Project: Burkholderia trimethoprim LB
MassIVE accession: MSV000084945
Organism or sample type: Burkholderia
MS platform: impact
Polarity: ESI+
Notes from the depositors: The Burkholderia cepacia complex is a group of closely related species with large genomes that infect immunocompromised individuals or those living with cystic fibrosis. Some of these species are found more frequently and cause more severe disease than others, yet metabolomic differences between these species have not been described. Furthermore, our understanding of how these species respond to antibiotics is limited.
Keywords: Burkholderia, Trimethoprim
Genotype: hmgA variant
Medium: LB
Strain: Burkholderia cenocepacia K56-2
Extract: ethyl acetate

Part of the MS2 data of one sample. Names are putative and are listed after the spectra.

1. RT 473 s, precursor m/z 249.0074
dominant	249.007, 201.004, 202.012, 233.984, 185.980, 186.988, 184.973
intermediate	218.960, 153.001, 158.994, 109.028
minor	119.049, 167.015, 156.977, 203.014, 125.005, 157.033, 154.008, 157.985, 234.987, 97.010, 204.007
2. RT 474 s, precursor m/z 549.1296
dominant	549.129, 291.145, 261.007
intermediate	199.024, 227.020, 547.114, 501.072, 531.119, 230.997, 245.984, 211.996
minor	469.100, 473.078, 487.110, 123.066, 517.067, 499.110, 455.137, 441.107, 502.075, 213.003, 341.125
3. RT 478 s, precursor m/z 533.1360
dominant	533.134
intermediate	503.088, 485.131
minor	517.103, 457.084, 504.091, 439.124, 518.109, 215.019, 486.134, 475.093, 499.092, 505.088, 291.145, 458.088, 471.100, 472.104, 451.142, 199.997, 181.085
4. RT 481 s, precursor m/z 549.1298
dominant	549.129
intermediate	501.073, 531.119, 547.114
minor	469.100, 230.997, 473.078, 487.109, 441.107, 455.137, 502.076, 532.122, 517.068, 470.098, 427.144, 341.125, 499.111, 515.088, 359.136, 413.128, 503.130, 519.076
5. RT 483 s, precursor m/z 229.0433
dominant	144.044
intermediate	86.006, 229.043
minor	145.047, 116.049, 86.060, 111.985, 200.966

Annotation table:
1 (249.0074): Likely formula C9H12O2S3 ([M+H]+, ion C9H13O2S3+). Likely class: Phenols.
Structure candidates for C9H12O2S3 [M+H]+, most likely first: CSc1cc(O)c(SC)c(SC)c1O 0.30 | CSc1c(O)cc(O)c(SC)c1SC (in silico) 0.05 | CSc1cc(O)c(O)c(SC)c1SC (in silico) 0.03 | not listed 0.62
Assigned peaks: 249.007 = precursor | 233.984 = C8H10O2S3+• | 218.960 = C7H7O2S3+ (C2H6 lost) | 202.012 = C8H10O2S2+• | 201.004 = C8H9O2S2+ (CH4S lost) | 186.988 = C7H7O2S2+ (C2H6S lost) | 185.980 = C7H6O2S2+• | 184.973 = C7H5O2S2+ (C2H8S lost) | 167.015 = C8H7O2S+ (CH6S2 lost) | 158.994 = C6H7OS2+ (C3H6OS lost) | 156.977 = C6H5OS2+ (C3H8OS lost) | 153.001 = C7H5O2S+ (C2H8S2 lost) | 125.005 = C6H5OS+ | 119.049 = C8H7O+ | 109.028 = C6H5O2+ | 97.010 = C5H5S+
2 (549.1296): Formula only (level 4): ion C21H19F2N8O8+; adduct uncertain.
Assigned peaks: 549.129 = precursor | 531.119 = C21H17F2N8O7+ (H2O lost) | 499.110 = C20H16FN8O7+ (CH3FO lost) | 487.110 = C19H16FN8O7+ (C2H3FO lost) | 123.066 = C5H7N4+
3 (533.1360): Unassigned.
4 (549.1298): Formula only (level 4): ion C21H19F2N8O8+; adduct uncertain.
Assigned peaks: 549.129 = precursor | 531.119 = C21H17F2N8O7+ (H2O lost) | 515.088 = C20H13F2N8O7+ (CH6O lost) | 487.109 = C19H16FN8O7+ (C2H3FO lost) | 473.078 = C20H13F2N5O7+• | 427.144 = C19H17F2N8O2+ | 413.128 = C18H15F2N8O2+
5 (229.0433): Likely formula C12H8N2OS ([M+H]+, ion C12H9N2OS+). Likely class: Indoles and derivatives.
Structure candidates for C12H8N2OS [M+H]+, most likely first: Indothiazinone, O=C(c1nccs1)c1c[nH]c2ccccc12 0.30 | O=C(c1cncs1)c1c[nH]c2ccccc12 (in silico) 0.06 | not listed 0.64
Assigned peaks: 229.043 = precursor | 144.044 = C9H6NO+ (C3H3NS lost) | 116.049 = C8H6N+ | 86.006 = C3H4NS+
